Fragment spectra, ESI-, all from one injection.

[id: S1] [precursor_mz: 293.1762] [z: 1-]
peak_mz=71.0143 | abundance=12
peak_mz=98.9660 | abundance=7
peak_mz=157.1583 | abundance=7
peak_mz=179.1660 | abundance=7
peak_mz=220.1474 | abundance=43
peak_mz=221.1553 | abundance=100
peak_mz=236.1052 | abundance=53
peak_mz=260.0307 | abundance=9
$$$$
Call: Ion C17H25O4-, likely [M-H]- of C17H26O4; structure open. Observed at 11.2 min. Energy setting: 77.
Candidates for C17H26O4 [M-H]-, with the chance of each: CC(C)(C)C1=CC(O)(CCC(=O)O)C=C(C(C)(C)C)C1=O 36%; CCOC(=O)C1=CC(O)(C(C)(C)C)C(=O)C(C(C)(C)C)=C1 4%; (3,5-ditert-butyl-4-hydroxyphenyl) 3-hydroxypropanoate, CC(C)(C)c1cc(OC(=O)CCO)cc(C(C)(C)C)c1O 4%; not listed 56%
Peaks: 71.0143: C3H3O2-; 220.1474: C14H20O2-•; 221.1553: C14H21O2- (loss of C3H4O2); 236.1052: C13H16O4-•

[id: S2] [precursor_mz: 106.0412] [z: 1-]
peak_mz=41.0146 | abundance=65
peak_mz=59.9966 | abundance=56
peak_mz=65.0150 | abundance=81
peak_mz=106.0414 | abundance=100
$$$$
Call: Composition C5H4N3-; not identified further. Observed at 10.5 min. Energy setting: 77.
Peaks: 65.0150: C3HN2- (loss of C2H3N); 106.0414: precursor

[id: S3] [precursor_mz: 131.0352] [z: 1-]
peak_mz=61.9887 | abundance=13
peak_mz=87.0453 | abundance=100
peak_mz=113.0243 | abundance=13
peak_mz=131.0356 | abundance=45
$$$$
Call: Composition C5H7O4-; not identified further. Likely class: Fatty Acyls. Observed at 10.4 min. Energy setting: 77.
Peaks: 87.0453: C4H7O2- (loss of CO2); 113.0243: C5H5O3- (loss of H2O); 131.0356: precursor

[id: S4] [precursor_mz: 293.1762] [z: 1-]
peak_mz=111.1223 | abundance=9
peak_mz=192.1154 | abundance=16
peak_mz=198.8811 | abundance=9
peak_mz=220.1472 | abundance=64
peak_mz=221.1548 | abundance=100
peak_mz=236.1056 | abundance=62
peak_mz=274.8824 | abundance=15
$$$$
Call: Precursor ion composition C17H25O4-; no structure assigned. Observed at 10.3 min. Energy setting: 77.
Peaks: 192.1154: C12H16O2-•; 220.1472: C14H20O2-•; 221.1548: C14H21O2- (loss of C3H4O2); 236.1056: C13H16O4-•

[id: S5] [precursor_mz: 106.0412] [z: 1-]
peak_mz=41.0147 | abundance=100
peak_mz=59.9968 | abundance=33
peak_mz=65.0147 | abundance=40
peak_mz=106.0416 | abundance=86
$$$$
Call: Composition C5H4N3-; not identified further. Observed at 10.3 min. Energy setting: 77.
Peaks: 65.0147: C3HN2- (loss of C2H3N); 106.0416: precursor

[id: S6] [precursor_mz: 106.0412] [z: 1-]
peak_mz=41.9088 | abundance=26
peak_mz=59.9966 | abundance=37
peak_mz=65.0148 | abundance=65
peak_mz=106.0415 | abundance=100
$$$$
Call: Composition C5H4N3-; not identified further. Observed at 10.6 min. Energy setting: 77.
Peaks: 65.0148: C3HN2- (loss of C2H3N); 106.0415: precursor

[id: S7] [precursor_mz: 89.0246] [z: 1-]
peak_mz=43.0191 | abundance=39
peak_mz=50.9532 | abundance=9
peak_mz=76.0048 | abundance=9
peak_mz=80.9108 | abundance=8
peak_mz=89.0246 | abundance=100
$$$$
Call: Composition C3H5O3-; not identified further. Observed at 11.1 min. Energy setting: 77.
Peaks: 43.0191: C2H3O- (loss of CH2O2); 89.0246: precursor

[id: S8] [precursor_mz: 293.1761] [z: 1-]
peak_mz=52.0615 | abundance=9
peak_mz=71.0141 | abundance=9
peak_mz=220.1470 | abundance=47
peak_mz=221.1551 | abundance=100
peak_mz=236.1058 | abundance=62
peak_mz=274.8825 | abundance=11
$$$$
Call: Level 4: C17H25O4-. Observed at 10.4 min. Energy setting: 77.
Peaks: 71.0141: C3H3O2-; 220.1470: C14H20O2-•; 221.1551: C14H21O2- (loss of C3H4O2); 236.1058: C13H16O4-•

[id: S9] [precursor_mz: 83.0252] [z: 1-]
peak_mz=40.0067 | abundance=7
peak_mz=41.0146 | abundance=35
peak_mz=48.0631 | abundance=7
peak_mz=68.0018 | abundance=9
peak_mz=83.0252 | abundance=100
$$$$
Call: Ion C3H3N2O-, likely [M-H]- of C3H4N2O; structure open. Observed at 10.1 min. Energy setting: 77.
Candidates for C3H4N2O [M-H]-, with the chance of each: N-cyanoacetamide, CC(=O)NC#N 43%; not listed 57%
Peaks: 68.0018: C2N2O-•; 83.0252: precursor

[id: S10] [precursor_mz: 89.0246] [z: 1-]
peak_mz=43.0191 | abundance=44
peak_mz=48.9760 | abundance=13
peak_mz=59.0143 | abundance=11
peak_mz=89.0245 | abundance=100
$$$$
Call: Composition C3H5O3-; not identified further. Observed at 10.6 min. Energy setting: 77.
Peaks: 43.0191: C2H3O- (loss of CH2O2); 59.0143: C2H3O2- (loss of CH2O); 89.0245: precursor

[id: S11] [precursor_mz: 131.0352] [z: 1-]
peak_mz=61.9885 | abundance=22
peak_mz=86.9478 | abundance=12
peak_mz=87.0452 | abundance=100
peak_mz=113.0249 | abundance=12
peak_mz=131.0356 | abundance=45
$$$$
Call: Composition C5H7O4-; not identified further. Likely class: Fatty Acyls. Observed at 10.6 min. Energy setting: 77.
Peaks: 87.0452: C4H7O2- (loss of CO2); 113.0249: C5H5O3- (loss of H2O); 131.0356: precursor

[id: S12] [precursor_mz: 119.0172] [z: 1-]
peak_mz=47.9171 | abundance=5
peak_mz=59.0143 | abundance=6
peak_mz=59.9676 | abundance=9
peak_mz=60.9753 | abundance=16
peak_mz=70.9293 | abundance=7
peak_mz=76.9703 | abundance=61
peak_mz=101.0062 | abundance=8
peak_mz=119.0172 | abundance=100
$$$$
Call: Best ion formula, uncertain: C4H7O2S-. Likely class: Sulfonyls. Observed at 10.3 min. Energy setting: 77.
Peaks: 59.0143: C2H3O2- (loss of C2H4S); 60.9753: CHOS- (loss of C3H6O); 76.9703: CHO2S- (loss of C3H6); 101.0062: C4H5OS- (loss of H2O); 119.0172: precursor

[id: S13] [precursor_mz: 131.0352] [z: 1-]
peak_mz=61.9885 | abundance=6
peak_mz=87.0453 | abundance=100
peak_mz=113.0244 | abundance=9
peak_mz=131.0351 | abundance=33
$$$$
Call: Composition C5H7O4-; not identified further. Likely class: Fatty Acyls. Observed at 10.9 min. Energy setting: 77.
Peaks: 87.0453: C4H7O2- (loss of CO2); 113.0244: C5H5O3- (loss of H2O); 131.0351: precursor

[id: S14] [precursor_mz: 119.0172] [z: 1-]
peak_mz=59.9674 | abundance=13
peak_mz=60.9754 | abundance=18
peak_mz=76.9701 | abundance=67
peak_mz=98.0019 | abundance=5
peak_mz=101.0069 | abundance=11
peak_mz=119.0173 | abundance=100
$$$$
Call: Best ion formula, uncertain: C4H7O2S-. Likely class: Sulfonyls. Observed at 11.1 min. Energy setting: 77.
Peaks: 60.9754: CHOS- (loss of C3H6O); 76.9701: CHO2S- (loss of C3H6); 101.0069: C4H5OS- (loss of H2O); 119.0173: precursor

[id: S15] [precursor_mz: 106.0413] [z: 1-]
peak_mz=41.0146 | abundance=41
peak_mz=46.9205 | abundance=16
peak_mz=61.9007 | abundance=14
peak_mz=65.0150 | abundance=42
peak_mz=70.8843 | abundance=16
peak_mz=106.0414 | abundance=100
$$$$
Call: Composition C5H4N3-; not identified further. Observed at 10.6 min. Energy setting: 77.
Peaks: 65.0150: C3HN2- (loss of C2H3N); 106.0414: precursor

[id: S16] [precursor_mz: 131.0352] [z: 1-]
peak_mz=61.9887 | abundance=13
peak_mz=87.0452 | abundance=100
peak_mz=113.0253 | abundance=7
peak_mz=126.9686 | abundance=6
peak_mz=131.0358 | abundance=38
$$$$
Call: Composition C5H7O4-; not identified further. Likely class: Fatty Acyls. Observed at 10.8 min. Energy setting: 77.
Peaks: 87.0452: C4H7O2- (loss of CO2); 113.0253: C5H5O3- (loss of H2O); 131.0358: precursor

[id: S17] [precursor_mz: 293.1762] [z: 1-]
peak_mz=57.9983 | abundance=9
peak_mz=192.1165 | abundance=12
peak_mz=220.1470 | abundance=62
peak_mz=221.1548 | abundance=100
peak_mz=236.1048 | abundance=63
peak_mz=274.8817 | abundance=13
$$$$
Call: The ion is best explained as C17H25O4-. Observed at 10.5 min. Energy setting: 77.
Peaks: 192.1165: C12H16O2-•; 220.1470: C14H20O2-•; 221.1548: C14H21O2- (loss of C3H4O2); 236.1048: C13H16O4-•

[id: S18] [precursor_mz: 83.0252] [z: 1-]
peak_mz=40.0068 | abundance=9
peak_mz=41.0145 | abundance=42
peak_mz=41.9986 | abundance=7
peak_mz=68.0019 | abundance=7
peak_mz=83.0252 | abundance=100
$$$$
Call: Ion C3H3N2O-, likely [M-H]- of C3H4N2O; structure open. Observed at 10.6 min. Energy setting: 77.
Candidates for C3H4N2O [M-H]-, with the chance of each: N-cyanoacetamide, CC(=O)NC#N 43%; not listed 57%
Peaks: 41.9986: CNO- (loss of C2H3N); 68.0019: C2N2O-•; 83.0252: precursor

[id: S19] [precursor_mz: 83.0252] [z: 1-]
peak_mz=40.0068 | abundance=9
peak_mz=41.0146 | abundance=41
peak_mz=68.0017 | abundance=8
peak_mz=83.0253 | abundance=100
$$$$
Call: Ion C3H3N2O-, likely [M-H]- of C3H4N2O; structure open. Observed at 10.8 min. Energy setting: 77.
Candidates for C3H4N2O [M-H]-, with the chance of each: N-cyanoacetamide, CC(=O)NC#N 43%; not listed 57%
Peaks: 68.0017: C2N2O-•; 83.0253: precursor

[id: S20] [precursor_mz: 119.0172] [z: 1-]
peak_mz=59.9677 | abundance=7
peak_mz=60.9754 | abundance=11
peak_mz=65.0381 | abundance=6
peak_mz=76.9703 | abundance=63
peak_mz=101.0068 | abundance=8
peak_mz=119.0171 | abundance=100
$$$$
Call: Best ion formula, uncertain: C4H7O2S-. Likely class: Sulfonyls. Observed at 10.4 min. Energy setting: 77.
Peaks: 60.9754: CHOS- (loss of C3H6O); 76.9703: CHO2S- (loss of C3H6); 101.0068: C4H5OS- (loss of H2O); 119.0171: precursor

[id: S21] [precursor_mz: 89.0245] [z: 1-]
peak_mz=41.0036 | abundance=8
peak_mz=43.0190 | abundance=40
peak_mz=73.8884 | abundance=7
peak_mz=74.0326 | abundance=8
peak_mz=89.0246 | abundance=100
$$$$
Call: Composition C3H5O3-; not identified further. Observed at 10.1 min. Energy setting: 77.
Peaks: 41.0036: C2HO- (loss of CH4O2); 43.0190: C2H3O- (loss of CH2O2); 89.0246: precursor

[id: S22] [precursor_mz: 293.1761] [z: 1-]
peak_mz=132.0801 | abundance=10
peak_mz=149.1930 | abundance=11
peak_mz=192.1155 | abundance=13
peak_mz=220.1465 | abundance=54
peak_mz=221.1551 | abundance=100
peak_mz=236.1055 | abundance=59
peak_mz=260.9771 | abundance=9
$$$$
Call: The ion is best explained as C17H25O4-. Observed at 10.7 min. Energy setting: 77.
Peaks: 192.1155: C12H16O2-•; 220.1465: C14H20O2-•; 221.1551: C14H21O2- (loss of C3H4O2); 236.1055: C13H16O4-•

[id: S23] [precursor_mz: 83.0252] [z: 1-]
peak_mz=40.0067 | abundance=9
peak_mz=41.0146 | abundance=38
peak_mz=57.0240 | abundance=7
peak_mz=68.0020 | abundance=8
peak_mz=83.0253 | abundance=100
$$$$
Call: Ion C3H3N2O-, likely [M-H]- of C3H4N2O; structure open. Observed at 10.9 min. Energy setting: 77.
Candidates for C3H4N2O [M-H]-, with the chance of each: N-cyanoacetamide, CC(=O)NC#N 43%; not listed 57%
Peaks: 68.0020: C2N2O-•; 83.0253: precursor

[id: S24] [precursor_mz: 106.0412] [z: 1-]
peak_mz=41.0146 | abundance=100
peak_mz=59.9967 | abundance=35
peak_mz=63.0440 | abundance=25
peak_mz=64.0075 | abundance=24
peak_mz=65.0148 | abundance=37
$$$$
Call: Composition C5H4N3-; not identified further. Observed at 10.3 min. Energy setting: 77.
Peaks: 64.0075: C3N2-•; 65.0148: C3HN2- (loss of C2H3N)

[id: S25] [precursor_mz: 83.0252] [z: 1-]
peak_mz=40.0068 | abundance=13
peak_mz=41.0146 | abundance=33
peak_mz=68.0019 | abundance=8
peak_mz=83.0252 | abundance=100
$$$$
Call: Ion C3H3N2O-, likely [M-H]- of C3H4N2O; structure open. Observed at 10.0 min. Energy setting: 77.
Candidates for C3H4N2O [M-H]-, with the chance of each: N-cyanoacetamide, CC(=O)NC#N 43%; not listed 57%
Peaks: 68.0019: C2N2O-•; 83.0252: precursor

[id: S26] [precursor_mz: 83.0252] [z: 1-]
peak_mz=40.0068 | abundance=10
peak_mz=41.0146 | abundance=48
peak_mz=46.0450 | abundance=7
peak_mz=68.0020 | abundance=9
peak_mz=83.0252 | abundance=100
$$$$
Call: Ion C3H3N2O-, likely [M-H]- of C3H4N2O; structure open. Observed at 10.2 min. Energy setting: 77.
Candidates for C3H4N2O [M-H]-, with the chance of each: N-cyanoacetamide, CC(=O)NC#N 43%; not listed 57%
Peaks: 68.0020: C2N2O-•; 83.0252: precursor

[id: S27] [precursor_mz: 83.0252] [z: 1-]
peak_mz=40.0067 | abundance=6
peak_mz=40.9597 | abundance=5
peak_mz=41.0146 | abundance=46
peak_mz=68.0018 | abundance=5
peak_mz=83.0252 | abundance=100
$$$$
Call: Ion C3H3N2O-, likely [M-H]- of C3H4N2O; structure open. Observed at 10.9 min. Energy setting: 77.
Candidates for C3H4N2O [M-H]-, with the chance of each: N-cyanoacetamide, CC(=O)NC#N 43%; not listed 57%
Peaks: 68.0018: C2N2O-•; 83.0252: precursor

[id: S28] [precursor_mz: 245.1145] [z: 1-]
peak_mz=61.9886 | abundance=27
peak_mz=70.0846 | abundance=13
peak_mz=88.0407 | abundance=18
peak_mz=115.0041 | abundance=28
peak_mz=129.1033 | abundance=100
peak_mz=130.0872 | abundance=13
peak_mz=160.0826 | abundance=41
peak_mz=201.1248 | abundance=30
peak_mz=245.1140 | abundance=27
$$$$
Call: Composition C10H17N2O5-; not identified further. Likely class: Carboxylic acids and derivatives. Observed at 10.9 min. Energy setting: 77.
Peaks: 88.0407: C3H6NO2-; 115.0041: C4H3O4-; 129.1033: C6H13N2O-; 130.0872: C6H12NO2-; 201.1248: C9H17N2O3- (loss of CO2); 245.1140: precursor

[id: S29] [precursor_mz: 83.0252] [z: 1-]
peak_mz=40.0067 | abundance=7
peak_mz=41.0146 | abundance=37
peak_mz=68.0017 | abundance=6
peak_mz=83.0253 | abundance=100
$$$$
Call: Ion C3H3N2O-, likely [M-H]- of C3H4N2O; structure open. Observed at 11.2 min. Energy setting: 77.
Candidates for C3H4N2O [M-H]-, with the chance of each: N-cyanoacetamide, CC(=O)NC#N 43%; not listed 57%
Peaks: 68.0017: C2N2O-•; 83.0253: precursor

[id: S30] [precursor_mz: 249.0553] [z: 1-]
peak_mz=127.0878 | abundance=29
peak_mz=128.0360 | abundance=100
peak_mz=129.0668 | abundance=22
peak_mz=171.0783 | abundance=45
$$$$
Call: gamma-Glutamylcysteine, NC(CCC(=O)NC(CS)C(=O)O)C(=O)O; C8H14N2O5S, [M-H]-. No standard was run. Likely class: Carboxylic acids and derivatives. Observed at 11.0 min. Energy setting: 77.
Candidates for C8H14N2O5S [M-H]-, with the chance of each: gamma-Glutamylcysteine, NC(CCC(=O)NC(CS)C(=O)O)C(=O)O 90%; not listed 10%
Peaks: 127.0878: C6H11N2O-; 128.0360: C5H6NO3-; 129.0668: C5H9N2O2-; 171.0783: C7H11N2O3- (loss of CH2O2S)

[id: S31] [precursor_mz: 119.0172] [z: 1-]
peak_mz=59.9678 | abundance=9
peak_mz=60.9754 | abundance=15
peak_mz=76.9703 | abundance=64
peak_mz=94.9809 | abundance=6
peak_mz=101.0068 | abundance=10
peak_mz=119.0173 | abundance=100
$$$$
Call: Best ion formula, uncertain: C4H7O2S-. Likely class: Sulfonyls. Observed at 10.3 min. Energy setting: 77.
Peaks: 60.9754: CHOS- (loss of C3H6O); 76.9703: CHO2S- (loss of C3H6); 101.0068: C4H5OS- (loss of H2O); 119.0173: precursor

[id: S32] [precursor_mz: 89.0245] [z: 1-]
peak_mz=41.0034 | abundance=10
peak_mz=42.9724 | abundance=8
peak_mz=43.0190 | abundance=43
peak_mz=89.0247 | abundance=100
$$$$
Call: Composition C3H5O3-; not identified further. Observed at 10.3 min. Energy setting: 77.
Peaks: 41.0034: C2HO- (loss of CH4O2); 43.0190: C2H3O- (loss of CH2O2); 89.0247: precursor

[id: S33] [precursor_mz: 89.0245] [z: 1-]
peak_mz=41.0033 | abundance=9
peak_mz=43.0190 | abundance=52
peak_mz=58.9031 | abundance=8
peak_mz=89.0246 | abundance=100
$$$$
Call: Composition C3H5O3-; not identified further. Observed at 10.5 min. Energy setting: 77.
Peaks: 41.0033: C2HO- (loss of CH4O2); 43.0190: C2H3O- (loss of CH2O2); 89.0246: precursor

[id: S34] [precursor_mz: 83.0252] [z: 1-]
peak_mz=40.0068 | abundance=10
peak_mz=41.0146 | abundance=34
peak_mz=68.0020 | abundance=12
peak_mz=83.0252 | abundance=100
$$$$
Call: Ion C3H3N2O-, likely [M-H]- of C3H4N2O; structure open. Observed at 10.7 min. Energy setting: 77.
Candidates for C3H4N2O [M-H]-, with the chance of each: N-cyanoacetamide, CC(=O)NC#N 43%; not listed 57%
Peaks: 68.0020: C2N2O-•; 83.0252: precursor

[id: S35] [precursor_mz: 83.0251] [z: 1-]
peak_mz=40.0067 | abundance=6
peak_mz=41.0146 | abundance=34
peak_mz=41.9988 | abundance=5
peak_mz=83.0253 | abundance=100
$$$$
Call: Ion C3H3N2O-, likely [M-H]- of C3H4N2O; structure open. Observed at 9.9 min. Energy setting: 77.
Candidates for C3H4N2O [M-H]-, with the chance of each: N-cyanoacetamide, CC(=O)NC#N 32%; not listed 68%
Peaks: 41.9988: CNO- (loss of C2H3N); 83.0253: precursor

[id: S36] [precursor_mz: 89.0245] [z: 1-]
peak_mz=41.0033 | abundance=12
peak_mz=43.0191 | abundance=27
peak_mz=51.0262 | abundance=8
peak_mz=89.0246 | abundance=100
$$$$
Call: Composition C3H5O3-; not identified further. Likely class: Hydroxy acids and derivatives. Observed at 10.2 min. Energy setting: 77.
Peaks: 41.0033: C2HO- (loss of CH4O2); 43.0191: C2H3O- (loss of CH2O2); 89.0246: precursor

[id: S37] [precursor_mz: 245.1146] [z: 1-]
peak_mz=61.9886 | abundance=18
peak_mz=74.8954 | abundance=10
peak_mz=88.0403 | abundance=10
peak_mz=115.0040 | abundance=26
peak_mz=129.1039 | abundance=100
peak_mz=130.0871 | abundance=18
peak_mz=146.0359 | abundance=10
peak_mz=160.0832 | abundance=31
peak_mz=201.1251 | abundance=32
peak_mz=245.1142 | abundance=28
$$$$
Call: Composition C10H17N2O5-; not identified further. Likely class: Carboxylic acids and derivatives. Observed at 11.0 min. Energy setting: 77.
Peaks: 88.0403: C3H6NO2-; 115.0040: C4H3O4-; 129.1039: C6H13N2O-; 130.0871: C6H12NO2-; 201.1251: C9H17N2O3- (loss of CO2); 245.1142: precursor

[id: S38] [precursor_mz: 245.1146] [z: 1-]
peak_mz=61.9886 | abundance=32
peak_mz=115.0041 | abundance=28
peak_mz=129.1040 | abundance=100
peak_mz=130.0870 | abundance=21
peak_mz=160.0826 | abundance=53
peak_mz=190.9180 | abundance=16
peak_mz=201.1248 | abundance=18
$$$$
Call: Composition C10H17N2O5-; not identified further. Likely class: Carboxylic acids and derivatives. Observed at 10.6 min. Energy setting: 77.
Peaks: 115.0041: C4H3O4-; 129.1040: C6H13N2O-; 130.0870: C6H12NO2-; 201.1248: C9H17N2O3- (loss of CO2)

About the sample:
Sample origin: Escherichia coli
Instrument: Thermo Orbitrap Exploris 240
Preparation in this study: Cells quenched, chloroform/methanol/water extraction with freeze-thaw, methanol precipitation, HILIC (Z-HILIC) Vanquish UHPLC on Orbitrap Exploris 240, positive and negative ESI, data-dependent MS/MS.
Dose: 4x MIC
Material: bacterial cell pellet
Time: 2 h
Strain: clinical isolate
Study: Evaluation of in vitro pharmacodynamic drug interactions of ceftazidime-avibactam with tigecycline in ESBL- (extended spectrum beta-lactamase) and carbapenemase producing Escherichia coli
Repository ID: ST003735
